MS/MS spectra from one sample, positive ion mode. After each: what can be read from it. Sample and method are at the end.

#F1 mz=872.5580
m/z 60.935 (I=0.08)
m/z 71.074 (I=0.06)
m/z 86.097 (I=0.73) <C5H12N+>
m/z 162.956 (I=1.00) <C2H5KO4P+>
m/z 184.074 (I=0.07)
m/z 651.534 (I=0.07)
m/z 689.489 (I=0.10)
m/z 711.453 (I=0.05) <C41H69KO5P+>
m/z 711.581 (I=0.06)
m/z 813.485 (I=0.41) <C45H75KO8P+>
ID: [M+K]+ of PC 40:6, C48H84NO8P. Another ion of the same compound would help confirm this. RT 10.4 min.

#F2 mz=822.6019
m/z 86.097 (I=0.06) <C5H12N+>
m/z 184.074 (I=1.00) <C5H15NO4P+>
ID: Best ion formula, uncertain: C47H85NO8P+. RT 10.5 min.

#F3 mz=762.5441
m/z 67.055 (I=0.15) <C5H7+>
m/z 79.055 (I=0.17) <C6H7+>
m/z 81.071 (I=0.14) <C6H9+>
m/z 86.097 (I=0.07) <C5H12N+>
m/z 91.055 (I=0.14) <C7H7+>
m/z 93.071 (I=0.18) <C7H9+>
m/z 95.086 (I=0.10) <C7H11+>
m/z 105.071 (I=0.09) <C8H9+>
m/z 107.086 (I=0.07) <C8H11+>
m/z 119.085 (I=0.09) <C9H11+>
m/z 131.086 (I=0.10) <C10H11+>
m/z 133.102 (I=0.07) <C10H13+>
m/z 184.074 (I=1.00) <C5H15NO4P+>
m/z 185.078 (I=0.20)
m/z 186.079 (I=0.10)
m/z 280.300 (I=0.15) <C19H38N+>
m/z 378.277 (I=0.27) <C19H41NO4P+>
m/z 385.274 (I=0.85)
ID: Lipid: PC O-36:7 (C44H76NO7P, [M+H]+). RT 10.5 min.

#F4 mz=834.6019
m/z 86.097 (I=0.08) <C5H12N+>
m/z 184.074 (I=1.00) <C5H15NO4P+>
ID: [M+H]+ of PC 40:6, C48H84NO8P. RT 10.5 min.

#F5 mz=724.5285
m/z 67.055 (I=0.22) <C5H7+>
m/z 69.071 (I=0.12) <C5H9+>
m/z 79.055 (I=0.16) <C6H7+>
m/z 81.070 (I=0.26) <C6H9+>
m/z 91.055 (I=0.22) <C7H7+>
m/z 93.070 (I=0.20) <C7H9+>
m/z 95.086 (I=0.25) <C7H11+>
m/z 105.071 (I=0.18) <C8H9+>
m/z 119.086 (I=0.25) <C9H11+>
m/z 121.101 (I=0.16) <C9H13+>
m/z 129.055 (I=0.15) <C6H9O3+>
m/z 131.086 (I=0.12) <C10H11+>
m/z 133.102 (I=0.16) <C10H13+>
m/z 203.180 (I=0.22) <C15H23+>
m/z 215.261 (I=0.21)
m/z 266.284 (I=0.26)
m/z 361.274 (I=1.00) <C23H37O3+>
m/z 364.263 (I=0.43) <C18H39NO4P+>
ID: The ion is C41H75NO7P+. Class: Glycerophospholipids. RT 10.5 min.

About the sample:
Organism or sample type: Danio rerio
MS platform: Thermo Q Exactive HF-X Orbitrap
Preparation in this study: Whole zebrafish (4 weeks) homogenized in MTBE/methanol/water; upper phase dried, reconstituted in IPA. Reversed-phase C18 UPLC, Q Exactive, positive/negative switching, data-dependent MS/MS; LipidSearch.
Sample metadata: time: 4 weeks; material: muscle; method: reversed phase C18, positive/negative switching, lipidomics; genotype: tango2 mutant; chromatography: Reversed phase; ACQUITY UPLC BEH C18 (100 x 2.1mm,1.7um)
Data set: Lipidomics of Tango2 Deficient and Wildtype Zebrafish Muscle Tissue
